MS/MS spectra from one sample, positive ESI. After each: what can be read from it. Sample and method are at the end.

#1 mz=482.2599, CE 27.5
Large: [69.034 [C4H5O+] 97.029 [C5H5O2+] 107.086 [C8H11+] 109.102 [C8H13+] 115.039 [C5H7O3+] 133.050 [C5H9O4+] 135.117 [C10H15+]]
Medium: [81.071 [C6H9+] 85.029 [C4H5O2+] 87.045 [C4H7O2+] 93.070 [C7H9+] 95.086 [C7H11+] 153.128 [C10H17O+] 171.138 [C10H19O2+]]
Small: [57.034 [C3H5O+] 67.055 [C5H7+] 69.071 [C5H9+] 145.050 [C6H9O4+]]
Assignment: Likely formula C21H36O11 ([M+NH4]+, ion C21H40NO11+). (p = 0.95).

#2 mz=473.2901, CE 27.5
Large: [137.060 [C8H9O2+] 169.050 [C8H9O4+] 473.290 [C28H41O6+ precursor]]
Medium: [123.044 [C7H7O2+] 125.060 [C7H9O2+] 139.039 [C7H7O3+] 139.075 [C8H11O2+] 141.055 [C7H9O3+] 151.075 [C9H11O2+] 163.039 [C9H7O3+] 441.263 [C27H37O5+ (CH4O lost)] 455.278 [C28H39O5+ (H2O lost)]]
Small: [57.071 [C4H9+] 67.055 [C5H7+] 95.050 [C6H7O+] 153.018 [C7H5O4+] 155.034 [C7H7O4+] 167.034 [C8H7O4+]]
Assignment: Ion formula probably C28H41O6+. (p = 0.89).

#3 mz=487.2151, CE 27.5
Large: [487.215 [C21H36NaO11+ precursor]]
Medium: [443.225 [C20H36NaO9+ (CO2 lost)]]
Small: [55.055 [C4H7+] 69.071 [C5H9+] 85.029 [C4H5O2+] 95.086 [C7H11+] 105.071 [C8H9+] 107.086 [C8H11+] 203.180 [C15H23+] 221.190 [C15H25O+] 227.053 [C8H12NaO6+] 239.162 [C12H24NaO3+] 245.063 [C8H14NaO7+] 271.042 [C9H12NaO8+] 313.163 [C14H26NaO6+] 355.173 [C16H28NaO7+] 399.163 [C17H28NaO9+ (C4H8O2 lost)] 401.215 [C18H34NaO8+ (C3H2O3 lost)]]
Assignment: Likely formula C21H36O11 ([M+Na]+, ion C21H36NaO11+). (p = 0.96).

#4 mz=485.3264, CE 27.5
Large: [91.055 [C7H7+] 133.101 [C10H13+] 137.060 [C8H9O2+] 485.329 [C30H45O5+ precursor]]
Medium: [139.075 [C8H11O2+] 151.076 [C9H11O2+] 163.075 [C10H11O2+]]
Small: [55.055 [C4H7+] 57.071 [C4H9+] 69.071 [C5H9+] 79.055 [C6H7+] 81.071 [C6H9+] 105.071 [C8H9+] 107.050 [C7H7O+] 123.045 [C7H7O2+] 125.060 [C7H9O2+] 177.092 [C11H13O2+]]
Assignment: Ion formula C30H45O5+; adduct and structure open. (p = 1.00).

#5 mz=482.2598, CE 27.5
Large: [69.071 [C5H9+] 85.029 [C4H5O2+] 97.029 [C5H5O2+] 105.019 [C3H5O4+] 111.117 [C8H15+] 127.039 [C6H7O3+] 129.128 [C8H17O+]]
Medium: [57.071 [C4H9+] 69.034 [C4H5O+] 81.034 [C5H5O+] 87.008 [C3H3O3+] 89.060 [C4H9O2+] 109.029 [C6H5O2+] 145.050 [C6H9O4+] 199.169 [C12H23O2+] 217.180 [C12H25O3+] 231.050 [C9H11O7+]]
Small: [73.066 [C4H9O+]]
Assignment: Likely formula C21H36O11 ([M+NH4]+, ion C21H40NO11+). (p = 0.96).

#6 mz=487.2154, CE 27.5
Large: [487.215 [C21H36NaO11+ precursor]]
Medium: [443.225 [C20H36NaO9+ (CO2 lost)]]
Small: [81.071 [C6H9+] 85.029 [C4H5O2+] 91.055 [C7H7+] 95.086 [C7H11+] 105.070 [C8H9+] 107.086 [C8H11+] 109.101 [C8H13+] 127.039 [C6H7O3+] 203.180 [C15H23+] 221.191 [C15H25O+] 239.162 [C12H24NaO3+] 239.200 [C15H27O2+] 313.161 355.172 [C16H28NaO7+] 399.164 [C19H27O9+ (C2H9NaO2 lost)] 401.212]
Assignment: Likely formula C21H36O11 ([M+Na]+, ion C21H36NaO11+). (p = 0.90).

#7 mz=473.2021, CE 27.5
Large: [95.086 [C7H11+] 119.086 [C9H11+] 135.117 [C10H15+] 147.117 [C11H15+] 161.133 [C12H17+] 189.128 [C13H17O+] 207.138 [C13H19O2+]]
Medium: [67.055 [C5H7+] 69.034 [C4H5O+] 81.034 [C5H5O+] 85.029 [C4H5O2+] 87.008 [C3H3O3+] 105.070 [C8H9+] 121.102 [C9H13+] 123.081 [C8H11O+] 127.039 [C6H7O3+] 133.101 [C10H13+] 149.096 [C10H13O+]]
Assignment: Likely formula C22H32O11 ([M+H]+, ion C22H33O11+). (p = 0.96).

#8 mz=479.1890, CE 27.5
Large: [479.189 [C22H32NaO10+ precursor]]
Medium: [435.199 [C21H32NaO8+ (CO2 lost)]]
Small: [69.071 [C5H9+] 81.070 [C6H9+] 85.029 [C4H5O2+] 93.070 [C7H9+] 106.065 120.081 121.065 [C8H9O+] 231.136 [C13H20NaO2+] 235.133 [C14H19O3+] 236.137 245.063 [C8H14NaO7+] 271.043 [C9H12NaO8+] 289.053 [C9H14NaO9+] 333.060 393.188 [C19H30NaO7+ (C3H2O3 lost)] 417.188 [C21H30NaO7+ (CH2O3 lost)]]
Assignment: Likely formula C22H32O10 ([M+Na]+, ion C22H32NaO10+). (p = 0.93).
Candidates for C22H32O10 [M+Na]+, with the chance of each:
  CC1=CC(=O)CC(C)(C)C1C=CC(C)OC1OC(COC(=O)CC(=O)O)C(O)C(O)C1O (in silico), p=10%
  something else, p=90%

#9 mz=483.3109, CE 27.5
Large: [139.075 [C8H11O2+] 167.070 [C9H11O3+]]
Medium: [123.044 [C7H7O2+] 137.060 [C8H9O2+] 163.075 [C10H11O2+]]
Small: [67.055 [C5H7+] 81.071 [C6H9+] 89.060 124.052 125.060 [C7H9O2+] 149.060 [C9H9O2+] 151.075 [C9H11O2+] 153.055 [C8H9O3+] 177.091 [C11H13O2+] 193.086 [C11H13O3+] 207.102 [C12H15O3+] 483.312 [C30H43O5+ precursor]]
Assignment: The ion is best explained as C30H43O5+.

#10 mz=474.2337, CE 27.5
Large: [93.070 [C7H9+] 105.070 [C8H9+] 107.086 [C8H11+] 121.101 [C9H13+] 133.101 [C10H13+] 173.133 [C13H17+] 191.143 [C13H19O+]]
Medium: [69.071 [C5H9+] 85.065 [C5H9O+] 91.055 [C7H7+] 119.086 [C9H11+] 131.086 [C10H11+] 163.148 [C12H19+]]
Small: [79.055 [C6H7+] 95.086 [C7H11+] 127.039 [C6H7O3+] 135.081 [C9H11O+] 439.196 [C22H31O9+ (H2O + NH3 lost)]]
Assignment: Likely formula C22H32O10 ([M+NH4]+, ion C22H36NO10+). (p = 0.95).

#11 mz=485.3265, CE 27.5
Large: [137.060 [C8H9O2+] 485.326 [C30H45O5+ precursor]]
Small: [81.071 [C6H9+] 121.065 [C8H9O+] 125.060 [C7H9O2+] 139.075 [C8H11O2+] 163.075 [C10H11O2+] 177.091 [C11H13O2+]]
Assignment: Ion formula C30H45O5+; adduct and structure open. (p = 1.00).

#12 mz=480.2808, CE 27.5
Large: [69.034 [C4H5O+] 81.071 [C6H9+] 85.029 [C4H5O2+] 87.045 [C4H7O2+] 95.086 [C7H11+] 97.029 [C5H5O2+] 114.092 115.039 [C5H7O3+] 133.050 [C5H9O4+] 151.148 [C11H19+]]
Medium: [57.034 [C3H5O+] 69.071 [C5H9+] 109.102 [C8H13+] 145.049 [C6H9O4+] 150.076 [C5H12NO4+]]
Small: [67.055 [C5H7+] 96.082 295.103 [C11H19O9+]]
Assignment: Ion formula C22H42NO10+; adduct and structure open. Likely class: Fatty Acyls. (p = 1.00).

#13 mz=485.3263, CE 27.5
Large: [123.044 [C7H7O2+] 151.075 [C9H11O2+] 485.327 [C30H45O5+ precursor]]
Medium: [87.045 [C4H7O2+] 125.060 [C7H9O2+] 137.060 [C8H9O2+] 139.075 [C8H11O2+]]
Small: [55.055 57.071 [C4H9+] 67.055 [C5H7+] 69.071 [C5H9+] 79.055 [C6H7+] 95.086 [C7H11+] 107.049 [C7H7O+] 121.065 [C8H9O+] 124.052 149.060 [C9H9O2+] 161.059 [C10H9O2+]]
Assignment: Likely formula C30H44O5 ([M+H]+, ion C30H45O5+). (p = 0.94).

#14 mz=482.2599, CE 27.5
Large: [69.034 [C4H5O+] 85.029 [C4H5O2+] 87.045 [C4H7O2+] 97.029 [C5H5O2+] 107.086 [C8H11+] 115.039 [C5H7O3+] 133.050 [C5H9O4+] 135.117 [C10H15+] 153.127 [C10H17O+]]
Medium: [57.034 [C3H5O+] 93.070 [C7H9+] 109.101 [C8H13+] 127.039 [C6H7O3+] 145.049 [C6H9O4+] 150.076 [C5H12NO4+] 163.061 [C6H11O5+] 259.081 [C11H15O7+] 295.103 [C11H19O9+]]
Assignment: Likely formula C21H36O11 ([M+NH4]+, ion C21H40NO11+). (p = 0.95).
Candidates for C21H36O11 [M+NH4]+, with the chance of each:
  C=CC1(C)CCC(C(C)(C)OC2OC(COC3OCC(O)(CO)C3O)C(O)C(O)C2O)O1, p=13%
  CC1(C)C2CCC(O)(COC3OC(COC4OCC(O)(CO)C4O)C(O)C(O)C3O)C1C2, p=4%
  CC1(C)OC2(C)CCC1CC2OC1OC(COC2OCC(O)(CO)C2O)C(O)C(O)C1O, p=4%
  Linalool oxide D 3-[apiosyl-(1->6)-glucoside], C=CC1(C)CCC(OC2OC(COC3OCC(O)(CO)C3O)C(O)C(O)C2O)C(C)(C)O1, p=4%
  something else, p=75%

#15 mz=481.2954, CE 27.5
Large: [125.060 [C7H9O2+] 137.060 [C8H9O2+] 153.055 [C8H9O3+] 163.075 [C10H11O2+] 177.091 [C11H13O2+] 481.293 [C30H41O5+ precursor]]
Medium: [79.055 [C6H7+] 107.049 [C7H7O+] 151.076 [C9H11O2+] 161.060 [C10H9O2+] 175.075 [C11H11O2+] 189.091 [C12H13O2+] 193.086 [C11H13O3+] 203.107 [C13H15O2+] 217.122 [C14H17O2+] 231.138 [C15H19O2+]]
Small: [67.055 [C5H7+] 81.071 [C6H9+]]
Assignment: Ion formula C30H41O5+; adduct and structure open. (p = 0.96).

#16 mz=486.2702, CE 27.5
Large: [81.071 [C6H9+] 93.070 [C7H9+] 95.086 [C7H11+] 105.070 [C8H9+] 107.086 [C8H11+] 109.102 [C8H13+] 119.086 [C9H11+] 133.101 [C10H13+] 147.117 [C11H15+] 161.133 [C12H17+] 203.180 [C15H23+]]
Medium: [55.055 [C4H7+] 67.055 [C5H7+] 69.071 [C5H9+] 79.055 [C6H7+] 91.055 [C7H7+] 121.101 [C9H13+] 123.117 [C9H15+]]
Assignment: Likely formula C24H36O9 ([M+NH4]+, ion C24H40NO9+). Likely class: Prenol lipids. (p = 0.99).

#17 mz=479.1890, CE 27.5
Large: [435.199 [C21H32NaO8+ (CO2 lost)] 479.189 [C22H32NaO10+ precursor]]
Medium: [393.188 [C19H30NaO7+ (C3H2O3 lost)]]
Small: [231.136 [C13H20NaO2+] 436.202 436.317]
Assignment: Likely formula C22H32O10 ([M+Na]+, ion C22H32NaO10+). (p = 0.93).
Candidates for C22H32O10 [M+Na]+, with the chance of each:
  CC1=CC(=O)CC(C)(C)C1C=CC(C)OC1OC(COC(=O)CC(=O)O)C(O)C(O)C1O (in silico), p=16%
  something else, p=84%

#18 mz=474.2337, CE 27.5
Large: [147.117 [C11H15+] 173.133 [C13H17+] 175.148 [C13H19+]]
Medium: [85.029 [C4H5O2+] 105.070 [C8H9+] 119.086 [C9H11+] 127.039 [C6H7O3+] 131.086 [C10H11+] 133.101 [C10H13+] 191.143 [C13H19O+]]
Small: [69.034 [C4H5O+] 81.034 [C5H5O+] 87.008 [C3H3O3+] 97.029 [C5H5O2+] 105.019 [C3H5O4+] 121.101 [C9H13+] 145.050 [C6H9O4+] 145.101 [C11H13+]]
Assignment: Likely formula C22H32O10 ([M+NH4]+, ion C22H36NO10+). (p = 0.99).

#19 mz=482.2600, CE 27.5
Large: [69.034 [C4H5O+] 85.029 [C4H5O2+] 97.029 [C5H5O2+] 115.039 [C5H7O3+] 133.050 [C5H9O4+] 153.127 [C10H17O+]]
Medium: [57.034 [C3H5O+] 69.071 [C5H9+] 71.050 [C4H7O+] 81.071 [C6H9+] 87.045 [C4H7O2+] 93.070 [C7H9+] 107.086 [C8H11+] 135.117 [C10H15+] 137.023 [C7H5O3+] 315.180 [C16H27O6+]]
Small: [119.086 [C9H11+] 285.170 [C15H25O5+]]
Assignment: Likely formula C21H36O11 ([M+NH4]+, ion C21H40NO11+). (p = 0.94).
Candidates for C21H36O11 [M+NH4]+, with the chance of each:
  C=CC1(C)CCC(C(C)(C)OC2OC(COC3OCC(O)(CO)C3O)C(O)C(O)C2O)O1, p=13%
  CC1(C)C2CCC(O)(COC3OC(COC4OCC(O)(CO)C4O)C(O)C(O)C3O)C1C2, p=4%
  CC1(C)OC2(C)CCC1CC2OC1OC(COC2OCC(O)(CO)C2O)C(O)C(O)C1O, p=4%
  Linalool oxide D 3-[apiosyl-(1->6)-glucoside], C=CC1(C)CCC(OC2OC(COC3OCC(O)(CO)C3O)C(O)C(O)C2O)C(C)(C)O1, p=4%
  something else, p=75%

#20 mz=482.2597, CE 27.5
Large: [153.127 [C10H17O+]]
Medium: [73.029 [C3H5O2+] 81.071 [C6H9+] 85.029 [C4H5O2+] 93.070 [C7H9+] 97.029 [C5H5O2+] 135.117 [C10H15+]]
Small: [57.034 [C3H5O+] 69.034 [C4H5O+] 71.050 [C4H7O+] 107.086 [C8H11+] 115.039 [C5H7O3+] 133.050 [C5H9O4+]]
Assignment: Likely formula C21H36O11 ([M+NH4]+, ion C21H40NO11+). (p = 0.97).
Candidates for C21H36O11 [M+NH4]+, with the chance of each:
  C=CC1(C)CCC(C(C)(C)OC2OC(COC3OCC(O)(CO)C3O)C(O)C(O)C2O)O1, p=13%
  CC1(C)C2CCC(O)(COC3OC(COC4OCC(O)(CO)C4O)C(O)C(O)C3O)C1C2, p=4%
  CC1(C)OC2(C)CCC1CC2OC1OC(COC2OCC(O)(CO)C2O)C(O)C(O)C1O, p=4%
  Linalool oxide D 3-[apiosyl-(1->6)-glucoside], C=CC1(C)CCC(OC2OC(COC3OCC(O)(CO)C3O)C(O)C(O)C2O)C(C)(C)O1, p=4%
  something else, p=75%

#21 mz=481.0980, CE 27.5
Large: [153.018 [C7H5O4+]]
Medium: [195.029 [C9H7O5+] 209.045 [C10H9O5+]]
Small: [79.019 [C5H3O+] 85.029 [C4H5O2+] 143.034 [C6H7O4+] 275.055 [C14H11O6+]]
Assignment: Likely formula C21H20O13 ([M+H]+, ion C21H21O13+). Likely class: Benzene and substituted derivatives. (p = 0.99).
Candidates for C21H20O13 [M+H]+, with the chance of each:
  11-o-Galloylbergenin, COc1c(O)cc2c(c1O)C1OC(COC(=O)c3cc(O)c(O)c(O)c3)C(O)C(O)C1OC2=O, p=8%
  4-o-Galloylbergenin, COc1c(O)cc2c(c1O)C1OC(CO)C(O)C(OC(=O)c3cc(O)c(O)c(O)c3)C1OC2=O, p=5%
  something else, p=87%

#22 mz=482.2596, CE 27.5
Large: [69.071 [C5H9+] 85.029 [C4H5O2+] 97.029 [C5H5O2+] 105.019 [C3H5O4+] 111.117 [C8H15+] 127.039 [C6H7O3+] 129.127 [C8H17O+]]
Medium: [57.071 [C4H9+] 69.034 [C4H5O+] 73.066 [C4H9O+] 81.034 [C5H5O+] 87.008 [C3H3O3+] 89.060 [C4H9O2+] 109.029 [C6H5O2+] 145.049 [C6H9O4+] 199.169 [C12H23O2+] 217.180 [C12H25O3+] 231.049 [C9H11O7+]]
Assignment: Likely formula C21H36O11 ([M+NH4]+, ion C21H40NO11+). (p = 0.96).

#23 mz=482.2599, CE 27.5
Large: [71.050 [C4H7O+] 85.029 [C4H5O2+] 129.055 [C6H9O3+]]
Medium: [147.065 [C6H11O4+]]
Small: [57.034 [C3H5O+] 75.045 [C3H7O2+] 83.050 [C5H7O+] 111.044 [C6H7O2+] 127.039 [C6H7O3+] 139.112 [C9H15O+] 164.092 [C6H14NO4+]]
Assignment: Likely formula C21H36O11 ([M+NH4]+, ion C21H40NO11+). (p = 0.96).

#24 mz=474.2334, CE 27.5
Large: [95.086 [C7H11+] 119.086 [C9H11+] 191.143 [C13H19O+] 209.154 [C13H21O2+]]
Medium: [69.034 [C4H5O+] 85.029 [C4H5O2+] 87.008 [C3H3O3+] 93.070 [C7H9+] 97.029 [C5H5O2+] 105.019 [C3H5O4+] 105.070 [C8H9+] 107.086 [C8H11+] 127.039 [C6H7O3+] 133.101 [C10H13+] 135.117 [C10H15+] 161.133 [C12H17+] 189.127 [C13H17O+] 191.086 [C15H11+]]
Assignment: Likely formula C22H32O10 ([M+NH4]+, ion C22H36NO10+). (p = 0.92).

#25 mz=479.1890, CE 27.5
Large: [479.190 [C22H32NaO10+ precursor]]
Medium: [435.201 [C21H32NaO8+ (CO2 lost)]]
Small: [151.039 [C8H7O3+] 231.100 [C12H16NaO3+] 231.135 [C13H20NaO2+] 245.065 265.153 271.043 [C9H12NaO8+] 275.056 289.053 [C9H14NaO9+] 317.066 393.189 [C19H30NaO7+ (C3H2O3 lost)]]
Assignment: Likely formula C22H32O10 ([M+Na]+, ion C22H32NaO10+). (p = 0.93).
Candidates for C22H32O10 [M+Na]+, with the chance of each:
  CC1=CC(=O)CC(C)(C)C1C=CC(C)OC1OC(COC(=O)CC(=O)O)C(O)C(O)C1O (in silico), p=16%
  something else, p=84%

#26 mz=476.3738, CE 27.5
Large: [151.075 [C9H11O2+] 387.325 [C26H43O2+ (C3H7NO2 lost)]]
Medium: [137.060 [C8H9O2+] 177.092 [C11H13O2+] 191.107 [C12H15O2+] 317.247 [C21H33O2+]]
Small: [55.055 [C4H7+] 95.086 [C7H11+] 123.081 [C8H11O+] 163.076 [C10H11O2+] 303.231 [C20H31O2+] 373.309]
Assignment: Ion formula C29H50NO4+; adduct and structure open. (p = 0.98).

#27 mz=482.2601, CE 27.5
Large: [93.070 [C7H9+] 109.102 [C8H13+] 135.117 [C10H15+] 153.127 [C10H17O+]]
Medium: [57.034 [C3H5O+] 69.034 [C4H5O+] 85.029 [C4H5O2+] 95.086 [C7H11+] 97.029 [C5H5O2+] 107.086 [C8H11+] 133.049 [C5H9O4+] 145.050 [C6H9O4+] 153.018 [C7H5O4+] 297.170]
Small: [73.029 [C3H5O2+] 115.039 [C5H7O3+] 127.039 [C6H7O3+] 154.022]
Assignment: Likely formula C21H36O11 ([M+NH4]+, ion C21H40NO11+). (p = 0.96).

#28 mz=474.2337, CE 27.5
Large: [173.133 [C13H17+] 175.148 [C13H19+]]
Medium: [85.029 [C4H5O2+] 87.008 [C3H3O3+] 97.029 [C5H5O2+] 105.070 [C8H9+] 119.086 [C9H11+] 127.039 [C6H7O3+] 131.085 [C10H11+] 133.101 [C10H13+] 147.117 [C11H15+] 191.143 [C13H19O+] 209.117 [C12H17O3+]]
Small: [69.034 [C4H5O+] 105.019 [C3H5O4+] 109.029 [C6H5O2+] 121.101 [C9H13+] 145.101 [C11H13+]]
Assignment: Likely formula C22H32O10 ([M+NH4]+, ion C22H36NO10+). (p = 0.99).

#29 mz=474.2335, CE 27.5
Large: [173.133 [C13H17+]]
Medium: [91.055 [C7H7+] 105.070 [C8H9+] 119.086 [C9H11+] 131.086 [C10H11+] 143.086 [C11H11+] 145.101 [C11H13+] 147.117 [C11H15+] 158.109 [C12H14+•] 191.143 [C13H19O+]]
Small: [85.029 [C4H5O2+] 105.019 [C3H5O4+] 117.070 [C9H9+] 121.101 [C9H13+] 127.039 [C6H7O3+] 129.070 [C10H9+] 133.101 [C10H13+] 191.107 [C12H15O2+]]
Assignment: Likely formula C22H32O10 ([M+NH4]+, ion C22H36NO10+). (p = 0.98).

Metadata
Study organism: Ardisia japonica
Acquired on: Q Exactive
Study: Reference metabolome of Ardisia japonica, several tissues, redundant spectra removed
